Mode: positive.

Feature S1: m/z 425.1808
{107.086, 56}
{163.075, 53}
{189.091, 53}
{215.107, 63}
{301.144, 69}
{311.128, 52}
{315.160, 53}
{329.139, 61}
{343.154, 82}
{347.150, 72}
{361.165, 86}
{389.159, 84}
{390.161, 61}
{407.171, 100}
C21H29O9+; most likely C21H28O9 as [M+H]+. No structure assigned. Retention 5.9 min.
Annotated peaks: 107.086 = C8H11+; 163.075 = C10H11O2+; 189.091 = C12H13O2+; 215.107 = C14H15O2+; 301.144 = C18H21O4+ (C3H8O5 lost); 311.128 = C19H19O4+ (C2H10O5 lost); 315.160 = C19H23O4+ (C2H6O5 lost); 329.139 = C19H21O5+ (C2H8O4 lost); 343.154 = C20H23O5+ (CH6O4 lost); 347.150 = C19H23O6+ (C2H6O3 lost); 361.165 = C20H25O6+ (CH2O2 + H2O lost); 389.159 = C21H25O7+ (2 H2O lost); 407.171 = C21H27O8+ (H2O lost)

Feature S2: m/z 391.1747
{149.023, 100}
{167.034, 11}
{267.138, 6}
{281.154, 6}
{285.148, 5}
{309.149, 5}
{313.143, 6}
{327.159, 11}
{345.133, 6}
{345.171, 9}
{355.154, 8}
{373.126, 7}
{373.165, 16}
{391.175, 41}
Composition C21H27O7+; not identified further. Retention 5.9 min.
Annotated peaks: 149.023 = C8H5O3+; 167.034 = C8H7O4+; 267.138 = C18H19O2+ (C3H8O5 lost); 281.154 = C19H21O2+ (C2H6O5 lost); 285.148 = C18H21O3+ (C3H6O4 lost); 309.149 = C20H21O3+ (CH6O4 lost); 313.143 = C19H21O4+ (C2H6O3 lost); 327.159 = C20H23O4+ (CH2O2 + H2O lost); 345.133 = C19H21O6+ (C2H6O lost); 345.171 = C20H25O5+ (CH2O2 lost); 355.154 = C21H23O5+ (2 H2O lost); 373.165 = C21H25O6+ (H2O lost); 391.175 = precursor

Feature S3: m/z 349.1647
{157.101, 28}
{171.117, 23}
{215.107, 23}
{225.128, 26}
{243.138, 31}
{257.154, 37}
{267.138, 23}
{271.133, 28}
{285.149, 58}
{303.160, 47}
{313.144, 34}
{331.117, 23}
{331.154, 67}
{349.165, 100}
Composition C19H25O6+; not identified further. Retention 5.9 min.
Annotated peaks: 157.101 = C12H13+ (C7H12O6 lost); 171.117 = C13H15+ (C6H10O6 lost); 215.107 = C14H15O2+ (C5H10O4 lost); 225.128 = C16H17O+ (C3H8O5 lost); 243.138 = C16H19O2+ (C3H6O4 lost); 257.154 = C17H21O2+ (C2H4O4 lost); 267.138 = C18H19O2+ (CH6O4 lost); 271.133 = C17H19O3+ (C2H6O3 lost); 285.149 = C18H21O3+ (CH2O2 + H2O lost); 303.160 = C18H23O4+ (CH2O2 lost); 313.144 = C19H21O4+ (2 H2O lost); 331.154 = C19H23O5+ (H2O lost); 349.165 = precursor

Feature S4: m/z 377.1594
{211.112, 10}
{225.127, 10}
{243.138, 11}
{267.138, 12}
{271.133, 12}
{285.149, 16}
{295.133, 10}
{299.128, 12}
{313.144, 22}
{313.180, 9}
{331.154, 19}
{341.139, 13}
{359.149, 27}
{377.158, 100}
Composition C20H25O7+; not identified further. Retention 6.0 min.
Annotated peaks: 211.112 = C15H15O+ (C5H10O6 lost); 225.127 = C16H17O+ (C4H8O6 lost); 243.138 = C16H19O2+ (C4H6O5 lost); 267.138 = C18H19O2+ (C2H6O5 lost); 271.133 = C17H19O3+ (C3H6O4 lost); 285.149 = C18H21O3+ (C2H4O4 lost); 295.133 = C19H19O3+ (CH6O4 lost); 299.128 = C18H19O4+ (C2H6O3 lost); 313.144 = C19H21O4+ (CH2O2 + H2O lost); 331.154 = C19H23O5+ (CH2O2 lost); 341.139 = C20H21O5+ (2 H2O lost); 359.149 = C20H23O6+ (H2O lost); 377.158 = precursor

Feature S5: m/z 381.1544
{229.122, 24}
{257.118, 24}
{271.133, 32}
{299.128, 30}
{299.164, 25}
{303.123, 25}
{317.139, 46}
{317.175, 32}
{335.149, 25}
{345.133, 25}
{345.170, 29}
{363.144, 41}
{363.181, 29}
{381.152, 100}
C19H25O8+; most likely C19H24O8 as [M+H]+. No structure assigned. Retention 6.0 min.
Annotated peaks: 229.122 = C15H17O2+ (C4H8O6 lost); 257.118 = C16H17O3+ (C3H8O5 lost); 271.133 = C17H19O3+ (C2H6O5 lost); 299.128 = C18H19O4+ (CH6O4 lost); 303.123 = C17H19O5+ (C2H6O3 lost); 317.139 = C18H21O5+ (CH2O2 + H2O lost); 335.149 = C18H23O6+ (CH2O2 lost); 345.133 = C19H21O6+ (2 H2O lost); 363.144 = C19H23O7+ (H2O lost); 381.152 = precursor

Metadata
Source given for the study: environmental samples
Mass spectrometer: Q Exactive
Extract: solid phase extraction (PPL), methanol
Material: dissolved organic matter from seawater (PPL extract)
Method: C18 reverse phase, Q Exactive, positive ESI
Title: Lab ETNP 2017 and 2018
Accession: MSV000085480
